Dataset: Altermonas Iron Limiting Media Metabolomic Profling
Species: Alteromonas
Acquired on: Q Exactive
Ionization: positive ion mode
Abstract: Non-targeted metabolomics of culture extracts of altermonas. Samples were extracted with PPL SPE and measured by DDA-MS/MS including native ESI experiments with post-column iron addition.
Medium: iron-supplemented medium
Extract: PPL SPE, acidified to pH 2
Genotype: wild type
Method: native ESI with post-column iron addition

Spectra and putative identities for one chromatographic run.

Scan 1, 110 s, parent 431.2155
strong (>30%): 86.0970 [C5H12N+] 132.0657 [C5H10NO3+] 187.0715 [C7H11N2O4+]
medium (5-30%): 86.0607 [C4H8NO+] 127.0868 [C6H11N2O+] 130.0501 [C5H8NO3+] 143.1180 [C7H15N2O+] 169.0609 [C7H9N2O3+] 171.1129 [C8H15N2O2+] 245.1497 [C11H21N2O4+ (loss of C7H10N2O4)] 272.1605 [C12H22N3O4+ (loss of C6H9NO4)] 282.1450 [C13H20N3O4+ (loss of C5H11NO4)] 300.1555 [C13H22N3O5+ (loss of C5H9NO3)]
weak (<5%): 431.2135 [precursor]
Call: Likely formula C18H30N4O8 ([M+H]+, ion C18H31N4O8+). Class: Carboxylic acids and derivatives. Estimated probability 0.94.

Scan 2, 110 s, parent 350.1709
strong (>30%): 86.0607 [C4H8NO+] 120.0811 [C8H10N+] 203.1025 [C8H15N2O4+ (loss of C9H9NO)]
medium (5-30%): 233.1286 [C13H17N2O2+ (loss of C4H7NO3)] 261.1235 [C14H17N2O3+ (loss of C3H7NO2)] 350.1731 [precursor]
weak (<5%): 132.0657
Call: Likely formula C17H23N3O5 ([M+H]+, ion C17H24N3O5+). Class: Carboxylic acids and derivatives. Estimated probability 1.00.
Candidates for C17H23N3O5 [M+H]+, with the chance of each: CC(NC(=O)C1CC(O)CN1C(=O)C(N)Cc1ccccc1)C(=O)O (in silico), p=0.20; other, p=0.80

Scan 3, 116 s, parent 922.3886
strong (>30%): 128.0708 [C6H10NO2+] 138.0551 [C7H8NO2+] 173.0923 [C7H13N2O3+] 262.1400 [C10H20N3O5+] 302.1348 [C12H20N3O6+]
medium (5-30%): 126.0553 [C6H8NO2+] 144.0657 [C6H10NO3+] 168.0656 [C8H10NO3+] 186.0765 [C8H12NO4+] 199.1079 [C9H15N2O3+] 239.1029 [C11H15N2O4+] 301.1394 [C13H21N2O6+] 391.1826 719.3092
Call: C37H59N7O20, [M+H]+: (NAG)(anNAM)-AemA or an isomer (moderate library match). CC(=O)NC1C(OC2C3COC(O3)C(NC(C)=O)C2OC(C)C(=O)NC(C)C(=O)NC(CCC(=O)NC(CCCC(N)C(=O)O)C(=O)NC(C)C(=O)O)C(=O)O)OC(CO)C(O)C1O. Compound class: Carboxylic acids and derivatives.

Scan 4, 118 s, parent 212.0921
strong (>30%): 212.0919 [precursor]
medium (5-30%): 124.0759 [C7H10NO+ (loss of C3H4O3)] 128.0708 [C6H10NO2+ (loss of C4H4O2)] 130.0864 [C6H12NO2+ (loss of C4H2O2)] 152.0707 [C8H10NO2+ (loss of C2H4O2)] 171.1128 184.0969 [C9H14NO3+ (loss of CO)]
weak (<5%): 81.0341 [C5H5O+ (loss of C5H9NO3)] 86.0970 115.0393 [C5H7O3+ (loss of C5H7NO)] 166.1063 170.0812 [C8H12NO3+ (loss of C2H2O)] 184.1527 194.1009
Call: The ion is C10H14NO4+. Estimated probability 0.96.

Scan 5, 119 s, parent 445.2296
strong (>30%): 86.0606 [C4H8NO+] 171.0764 [C7H11N2O3+] 219.0976 [C8H15N2O5+] 332.1451 [C13H22N3O7+ (loss of C6H11NO)] 445.2295 [precursor]
medium (5-30%): 86.0970 [C5H12N+] 116.0709 [C5H10NO2+] 143.0816 [C6H11N2O2+] 162.0761 [C6H12NO4+] 199.1442 [C10H19N2O2+] 212.0918 [C10H14NO4+] 227.1391 [C11H19N2O3+] 243.1129 [C14H15N2O2+] 271.1077
Call: Likely formula C19H32N4O8 ([M+H]+, ion C19H33N4O8+). Estimated probability 0.99.

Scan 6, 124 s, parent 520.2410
strong (>30%): 86.0606 [C4H8NO+] 120.0810 [C8H10N+] 132.0657 [C5H10NO3+] 157.0972 [C7H13N2O2+] 171.0765 [C7H11N2O3+] 185.0922 [C8H13N2O3+] 242.1135 [C10H16N3O4+] 290.1498 [C15H20N3O3+] 318.1449 [C16H20N3O4+] 361.1870 389.1820 [C19H25N4O5+ (loss of C5H9NO3)] 520.2404 [precursor]
medium (5-30%): 143.0816 [C6H11N2O2+] 177.1023 [C10H13N2O+]
Call: Likely formula C24H33N5O8 ([M+H]+, ion C24H34N5O8+). Class: Carboxylic acids and derivatives. Estimated probability 0.98.
Candidates for C24H33N5O8 [M+H]+, with the chance of each: CC(N)C(=O)N1CC(O)CC1C(=O)NCC(=O)NC(Cc1ccccc1)C(=O)N1CC(O)CC1C(=O)O (in silico), p=0.17; other, p=0.83

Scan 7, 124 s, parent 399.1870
strong (>30%): 132.0657 [C5H10NO3+] 171.0766 [C7H11N2O3+] 229.1185 [C10H17N2O4+ (loss of C7H10N2O3)]
medium (5-30%): 86.0607 [C4H8NO+] 86.0971 [C5H12N+] 116.0710 [C5H10NO2+] 127.0868 [C6H11N2O+] 143.0816 [C6H11N2O2+] 155.0816 [C7H11N2O2+] 176.0820 [C9H10N3O+] 268.1294 [C12H18N3O4+ (loss of C5H9NO3)] 286.1400 [C12H20N3O5+ (loss of C5H7NO2)] 399.1866 [precursor]
weak (<5%): 173.0922 [C7H13N2O3+]
Call: Likely formula C17H26N4O7 ([M+H]+, ion C17H27N4O7+). Estimated probability 0.96.

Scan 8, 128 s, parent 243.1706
strong (>30%): 243.1703 [precursor]
medium (5-30%): 86.0970 [C5H12N+ (loss of C7H11NO3)] 130.0864 [C6H12NO2+ (loss of C6H11NO)] 146.1176 [C7H16NO2+ (loss of C5H7NO)] 183.1493 [C10H19N2O+ (loss of C2H4O2)]
weak (<5%): 126.1279 [C8H16N+ (loss of C4H7NO3)] 154.0863 197.1284 [C10H17N2O2+ (loss of C2H6O)] 197.1649 211.1443 [C11H19N2O2+ (loss of CH4O)]
Call: Likely formula C12H22N2O3 ([M+H]+, ion C12H23N2O3+). Estimated probability 0.89.

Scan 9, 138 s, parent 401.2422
strong (>30%): 86.0970 [C5H12N+] 132.0657 [C5H10NO3+]
medium (5-30%): 86.0606 [C4H8NO+] 116.0709 [C5H10NO2+] 157.0972 [C7H13N2O2+] 173.0922 [C7H13N2O3+] 225.1598 [C12H21N2O2+ (loss of C6H12N2O4)] 245.1496 [C11H21N2O4+ (loss of C7H12N2O2)] 270.1812 [C13H24N3O3+ (loss of C5H9NO3)]
weak (<5%): 201.1234 [C9H17N2O3+]
Call: Likely formula C18H32N4O6 ([M+H]+, ion C18H33N4O6+). Estimated probability 0.97.

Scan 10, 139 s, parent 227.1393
strong (>30%): 86.0970 [C5H12N+ (loss of C6H7NO3)] 227.1390 [precursor]
medium (5-30%): 86.0606 [C4H8NO+ (loss of C7H11NO2)] 114.0916 [C6H12NO+ (loss of C5H7NO2)] 125.0711 181.1335 [C10H17N2O+ (loss of CH2O2)] 199.1441 [C10H19N2O2+ (loss of CO)] 209.1285
weak (<5%): 114.0552 [C5H8NO2+ (loss of C6H11NO)] 136.1121 [C9H14N+ (loss of C2H5NO3)] 153.0659 153.1386 [C9H17N2+ (loss of C2H2O3)] 154.1227 182.1177
Call: Tentative: cyclo(L-Leu-L-4-Hyp) (C11H18N2O3, [M+H]+), CC(C)CC1NC(=O)C2CC(O)CN2C1=O, or a close isomer.

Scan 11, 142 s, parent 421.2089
strong (>30%): 86.0606 [C4H8NO+] 120.0810 [C8H10N+] 171.0764 [C7H11N2O3+] 274.1396 [C11H20N3O5+ (loss of C9H9NO)] 421.2080 [precursor]
medium (5-30%): 104.0710 [C4H10NO2+] 143.0815 [C6H11N2O2+] 161.0921 [C6H13N2O3+] 233.1284 [C13H17N2O2+ (loss of C7H12N2O4)] 261.1233 [C14H17N2O3+ (loss of C6H12N2O3)] 318.1447 [C16H20N3O4+ (loss of C4H9NO2)]
weak (<5%): 114.0552 [C5H8NO2+] 129.0660 242.1136
Call: Likely formula C20H28N4O6 ([M+H]+, ion C20H29N4O6+). Estimated probability 1.00.

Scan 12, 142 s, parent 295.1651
strong (>30%): 86.0970 [C5H12N+] 120.0810 [C8H10N+ (loss of C7H13NO4)] 136.0758 [C8H10NO+ (loss of C7H13NO3)] 179.0704 [C10H11O3+ (loss of C5H12N2O)] 196.0970 [C10H14NO3+ (loss of C5H9NO)]
medium (5-30%): 84.0450 [C4H6NO+] 137.0598 [C8H9O2+ (loss of C7H14N2O2)] 147.0441 [C9H7O2+ (loss of C6H16N2O2)] 165.0548 [C9H9O3+ (loss of C6H14N2O)] 166.0863 [C9H12NO2+ (loss of C6H11NO2)] 182.0813 [C9H12NO3+ (loss of C6H11NO)] 295.1671 [precursor]
weak (<5%): 119.0494 [C8H7O+ (loss of C7H16N2O3)] 186.0914
Call: Likely formula C15H22N2O4 ([M+H]+, ion C15H23N2O4+). Class: Carboxylic acids and derivatives. Estimated probability 0.96.
Candidates for C15H22N2O4 [M+H]+, with the chance of each: COC(=O)C(Cc1ccc(O)cc1)NC(=O)C(N)C(C)C, p=0.18; other, p=0.82

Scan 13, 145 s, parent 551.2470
strong (>30%): 116.0709 [C5H10NO2+] 165.1024 [C9H13N2O+] 171.0764 [C7H11N2O3+] 173.0922 [C7H13N2O3+] 266.1136 [C12H16N3O4+] 286.1398 [C12H20N3O5+] 333.1558 379.1613 [C17H23N4O6+ (loss of C7H12N2O3)] 383.1926 [C17H27N4O6+ (loss of C7H8N2O3)] 408.1879 [C18H26N5O6+ (loss of C6H9NO3)] 436.1828 [C19H26N5O7+ (loss of C5H9NO2)]
medium (5-30%): 86.0606 [C4H8NO+] 211.1079 [C10H15N2O3+] 263.1391 [C14H19N2O3+]
Call: Likely formula C24H34N6O9 ([M+H]+, ion C24H35N6O9+). Estimated probability 0.99.
Candidates for C24H34N6O9 [M+H]+, with the chance of each: O=C1CCC(C(=O)NCC(=O)N2CCCC2C(=O)N2CC(O)CC2C(=O)NCC(=O)N2CCCC2C(=O)O)N1 (in silico), p=0.22; other, p=0.78

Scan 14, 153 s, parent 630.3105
strong (>30%): 86.0607 [C4H8NO+] 171.0765 [C7H11N2O3+] 201.1235 [C9H17N2O3+] 286.1039 399.1879 474.2199 [C19H32N5O9+ (loss of C7H12N2O2)]
medium (5-30%): 86.0970 [C5H12N+] 129.1025 [C6H13N2O+] 143.0816 [C6H11N2O2+] 214.1186 [C9H16N3O3+] 229.1185 [C10H17N2O4+] 258.1450 [C11H20N3O4+] 286.1395 [C12H20N3O5+] 371.1930
Call: Likely formula C26H43N7O11 ([M+H]+, ion C26H44N7O11+). Estimated probability 0.94.

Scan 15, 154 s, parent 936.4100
strong (>30%): 128.0708 [C6H10NO2+] 138.0550 [C7H8NO2+] 173.0922 [C7H13N2O3+]
medium (5-30%): 126.0551 [C6H8NO2+] 144.0655 [C6H10NO3+] 168.0656 [C8H10NO3+] 186.0762 [C8H12NO4+] 239.1027 [C11H15N2O4+] 262.1398 276.1553 301.1392 [C13H21N2O6+] 302.1346 [C12H20N3O6+] 316.1503 733.3264 [C30H49N6O15+]
Call: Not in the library, but it fragments like (NAG)(anNAM)-AemG (CC(=O)NC1C(OC2C3COC(O3)C(NC(C)=O)C2OC(C)C(=O)NC(C)C(=O)NC(CCC(=O)NC(CCCC(N)C(=O)O)C(=O)NCC(=O)O)C(=O)O)OC(CO)C(O)C1O) offset by +28.0313 = +C2H4. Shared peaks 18, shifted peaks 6. So [M+H]+ of C38H61N7O20. Treat the relationship as a lead only.

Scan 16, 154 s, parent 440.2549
strong (>30%): 127.0868 [C6H11N2O+] 155.0816 [C7H11N2O2+]
medium (5-30%): 84.0814 [C5H10N+] 86.0970 [C5H12N+] 116.0709 [C5H10NO2+] 173.0922 [C7H13N2O3+] 252.1343 [C12H18N3O3+ (loss of C13H16O)] 286.1761 [C13H24N3O4+ (loss of C12H10)] 309.1556 383.2293 408.1869 440.2542 [precursor]
weak (<5%): 86.0607 110.0717 [C5H8N3+]
Call: Formula only (level 4): C25H33N3O4, [M+H]+.

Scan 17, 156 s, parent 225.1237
strong (>30%): 100.0761 [C5H10NO+ (loss of C6H7NO2)] 193.0972 [C10H13N2O2+ (loss of CH4O)] 225.1233 [precursor]
medium (5-30%): 98.0605 [C5H8NO+ (loss of C6H9NO2)] 128.0707 [C6H10NO2+ (loss of C5H7NO)] 165.1023 [C9H13N2O+ (loss of C2H4O2)]
weak (<5%): 114.0552 137.1073 [C8H13N2+ (loss of C3H4O3)]
Call: Likely formula C11H16N2O3 ([M+H]+, ion C11H17N2O3+). Estimated probability 0.71.
Candidates for C11H16N2O3 [M+H]+, with the chance of each: 5-methoxy-1,7-diazatricyclo[7.3.0.03,7]dodecane-2,8-dione, COC1CC2C(=O)N3CCCC3C(=O)N2C1, p=0.24; COC12CCCN1C(=O)C1CCCN1C2=O (in silico), p=0.06; other, p=0.70

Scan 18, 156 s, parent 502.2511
strong (>30%): 86.0606 [C4H8NO+] 171.0765 [C7H11N2O3+] 332.1453 [C13H22N3O7+ (loss of C8H14N2O2)]
medium (5-30%): 86.0970 [C5H12N+] 116.0709 [C5H10NO2+] 143.0816 [C6H11N2O2+] 143.1180 [C7H15N2O+] 146.0813 [C6H12NO3+] 162.0762 [C6H12NO4+] 219.0977 [C8H15N2O5+] 302.1712 [C13H24N3O5+]
weak (<5%): 187.0715 [C7H11N2O4+] 189.0873 329.1821
Call: Likely formula C21H35N5O9 ([M+H]+, ion C21H36N5O9+). Estimated probability 0.98.

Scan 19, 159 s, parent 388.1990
strong (>30%): 186.0915 [C12H12NO+] 388.1978 [precursor]
medium (5-30%): 84.0814 [C5H10N+] 86.0970 [C5H12N+] 91.0547 [C7H7+] 112.0873 [C5H10N3+] 116.0709 [C5H10NO2+] 129.1024 [C6H13N2O+] 158.0927 [C6H12N3O2+] 175.1191 [C6H15N4O2+] 214.0863 [C13H12NO2+ (loss of C6H14N4O2)]
weak (<5%): 144.1019 [C7H14NO2+] 161.1286 [C7H17N2O2+] 165.1021 [C9H13N2O+]
Call: The ion is C19H26N5O4+. Class: Carboxylic acids and derivatives. Estimated probability 0.95.

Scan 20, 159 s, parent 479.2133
strong (>30%): 86.0606 [C4H8NO+] 120.0810 [C8H10N+] 143.0815 [C6H11N2O2+] 171.0764 [C7H11N2O3+] 219.0976 [C8H15N2O5+] 332.1451 [C13H22N3O7+ (loss of C9H9NO)] 479.2130 [precursor]
medium (5-30%): 116.0709 [C5H10NO2+] 130.0500 [C5H8NO3+] 162.0761 [C6H12NO4+] 187.0713 [C7H11N2O4+] 233.1284 [C13H17N2O2+] 261.1234 [C14H17N2O3+] 318.1448 [C16H20N3O4+ (loss of C6H11NO4)]
Call: Likely formula C22H30N4O8 ([M+H]+, ion C22H31N4O8+). Class: Carboxylic acids and derivatives. Estimated probability 0.99.

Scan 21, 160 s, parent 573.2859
strong (>30%): 86.0606 [C4H8NO+] 417.1982 [C17H29N4O8+ (loss of C7H12N2O2)]
medium (5-30%): 86.0970 [C5H12N+] 132.1021 [C6H14NO2+] 143.0816 [C6H11N2O2+] 171.0765 [C7H11N2O3+] 201.1235 [C9H17N2O3+] 247.1290 [C10H19N2O5+] 286.1037 [C11H16N3O6+] 304.1505 [C12H22N3O6+]
weak (<5%): 129.1024 [C6H13N2O+] 173.0558 [C6H9N2O4+] 214.1188 [C9H16N3O3+] 304.1142 [C11H18N3O7+]
Call: Likely formula C24H40N6O10 ([M+H]+, ion C24H41N6O10+). Estimated probability 0.99.

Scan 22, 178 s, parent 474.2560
strong (>30%): 86.0970 [C5H12N+] 132.1020 [C6H14NO2+] 143.1180 [C7H15N2O+] 173.0558 [C6H9N2O4+] 240.1342 [C11H18N3O3+] 304.1502 [C12H22N3O6+ (loss of C8H14N2O2)]
medium (5-30%): 127.0504 [C5H7N2O2+] 145.0608 [C5H9N2O3+] 171.1128 [C8H15N2O2+] 189.1235 [C8H17N2O3+] 258.1449 [C11H20N3O4+] 268.1292 [C12H18N3O4+] 286.1397 [C12H20N3O5+ (loss of C8H16N2O3)] 474.2605 [precursor]
Call: Likely formula C20H35N5O8 ([M+H]+, ion C20H36N5O8+). Estimated probability 0.99.

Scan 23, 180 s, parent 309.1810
strong (>30%): 136.0758 [C8H10NO+ (loss of C8H15NO3)]
medium (5-30%): 86.0970 [C5H12N+] 91.0548 [C7H7+] 119.0495 [C8H7O+ (loss of C8H18N2O3)] 146.1176 [C7H16NO2+ (loss of C9H9NO2)] 179.0703 196.0970 309.1819 [precursor]
weak (<5%): 249.1597 [C14H21N2O2+ (loss of C2H4O2)]
Call: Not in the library, but it fragments like H-Tyr-Leu-OH (CC(C)CC(NC(=O)C(N)Cc1ccc(O)cc1)C(=O)O) offset by +14.0157 = +CH2. (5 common, 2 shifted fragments) Formula C16H24N2O4, [M+H]+. Suggests one more CH2 (methylated form or homolog). Treat the relationship as a lead only.

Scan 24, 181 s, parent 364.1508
strong (>30%): 120.0811 [C8H10N+] 132.0657 [C5H10NO3+]
medium (5-30%): 86.0606 [C4H8NO+]
weak (<5%): 205.0972
Call: Likely formula C17H21N3O6 ([M+H]+, ion C17H22N3O6+). Class: Carboxylic acids and derivatives. Estimated probability 0.94.
Candidates for C17H21N3O6 [M+H]+, with the chance of each: O=CNCC(=O)NC(Cc1ccccc1)C(=O)N1CC(O)CC1C(=O)O (in silico), p=0.14; O=CNC(Cc1ccccc1)C(=O)NCC(=O)N1CC(O)CC1C(=O)O (in silico), p=0.03; other, p=0.83

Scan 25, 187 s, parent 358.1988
strong (>30%): 229.1549 [C11H21N2O3+ (loss of C5H7NO3)] 259.1079 [C14H15N2O3+ (loss of C2H13NO3)]
medium (5-30%): 84.0814 [C5H10N+] 86.0970 [C5H12N+] 183.1494 [C10H19N2O+ (loss of C6H9NO5)] 185.0923 [C8H13N2O3+ (loss of C8H15NO3)] 228.1021 [C14H14NO2+ (loss of C2H14N2O4)]
weak (<5%): 84.0450 116.0710 130.0865 156.0809 181.1336 241.0970 [C14H13N2O2+ (loss of C2H15NO4)] 341.1722
Call: Likely formula C16H27N3O6 ([M+H]+, ion C16H28N3O6+). Estimated probability 1.00.

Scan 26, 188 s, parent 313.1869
strong (>30%): 120.0811 [C8H10N+ (loss of C6H15N3O4)] 295.1766 [C14H23N4O3+ (loss of H2O)]
medium (5-30%): 84.0814 [C5H10N+] 108.0812 [C7H10N+] 150.1027 [C8H12N3+ (loss of C6H13NO4)] 168.1133 [C8H14N3O+ (loss of C6H11NO3)] 196.1083 [C9H14N3O2+ (loss of C5H11NO2)] 208.1333 [C12H18NO2+ (loss of C2H7N3O2)] 249.1713 [C13H21N4O+ (loss of CH2O2 + H2O)] 254.1388 [C13H20NO4+ (loss of CH5N3)] 313.1859 [precursor]
weak (<5%): 140.0706 216.1230 226.1192 [C10H16N3O3+ (loss of C4H9NO)]
Call: Likely formula C14H24N4O4 ([M+H]+, ion C14H25N4O4+). Estimated probability 0.78.

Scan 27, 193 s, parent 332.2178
strong (>30%): 86.0970 [C5H12N+] 146.1175 [C7H16NO2+ (loss of C8H14N2O3)] 159.1128 [C7H15N2O2+ (loss of C8H15NO3)] 173.1284 [C8H17N2O2+ (loss of C7H13NO3)]
medium (5-30%): 87.0558 [C3H7N2O+] 101.0714 [C4H9N2O+] 114.0916 [C6H12NO+] 187.1077 [C8H15N2O3+ (loss of C7H15NO2)] 201.1233 [C9H17N2O3+ (loss of C6H13NO2)] 219.0764
weak (<5%): 128.1071 187.1435 [C9H19N2O2+ (loss of C6H11NO3)]
Call: Likely formula C15H29N3O5 ([M+H]+, ion C15H30N3O5+). Estimated probability 0.97.

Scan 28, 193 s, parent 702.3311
strong (>30%): 86.0970 [C5H12N+]
medium (5-30%): 127.0504 [C5H7N2O2+] 132.0657 [C5H10NO3+] 143.1180 [C7H15N2O+] 145.0608 [C5H9N2O3+] 173.0558 [C6H9N2O4+] 240.1342 [C11H18N3O3+] 241.1183 [C11H17N2O4+] 258.1450 [C11H20N3O4+] 286.1397 [C12H20N3O5+] 458.1882 525.2672 543.2780 571.2723 [C24H39N6O10+ (loss of C5H9NO3)]
Call: Likely formula C29H47N7O13 ([M+H]+, ion C29H48N7O13+). Estimated probability 0.97.

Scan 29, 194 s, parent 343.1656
strong (>30%): 120.0810 [C8H10N+] 136.0757 [C8H10NO+] 196.0968 [C10H14NO3+ (loss of C9H9NO)]
medium (5-30%): 137.0597 [C8H9O2+] 179.0703 [C10H11O3+ (loss of C9H12N2O)]
weak (<5%): 147.0440 283.1439 343.1651 [precursor]
Call: Likely formula C19H22N2O4 ([M+H]+, ion C19H23N2O4+). Class: Carboxylic acids and derivatives. Estimated probability 0.98.
Candidates for C19H22N2O4 [M+H]+, with the chance of each: COC(=O)C(Cc1ccc(O)cc1)NC(=O)C(N)Cc1ccccc1 (in silico), p=0.19; other, p=0.81

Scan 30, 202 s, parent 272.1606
strong (>30%): 113.0714 [C5H9N2O+ (loss of C7H13NO3)] 116.0709 [C5H10NO2+ (loss of C7H12N2O2)] 141.0658 [C6H9N2O2+ (loss of C6H13NO2)] 170.0812 [C8H12NO3+ (loss of C4H10N2O)] 209.1285 [C11H17N2O2+ (loss of CH5NO2)] 229.1547 [C11H21N2O3+ (loss of HNCO)]
medium (5-30%): 86.0970 [C5H12N+ (loss of C7H10N2O4)] 112.0761 [C6H10NO+ (loss of C6H12N2O3)] 129.1024 [C6H13N2O+ (loss of C6H9NO3)] 130.0500 [C5H8NO3+ (loss of C7H14N2O)] 140.0706 [C7H10NO2+ (loss of C5H12N2O2)] 155.0898 226.1551 [C11H20N3O2+ (loss of CH2O2)] 255.1338 [C12H19N2O4+ (loss of NH3)]
Call: Likely formula C12H21N3O4 ([M+H]+, ion C12H22N3O4+). Class: Carboxylic acids and derivatives. Estimated probability 1.00.
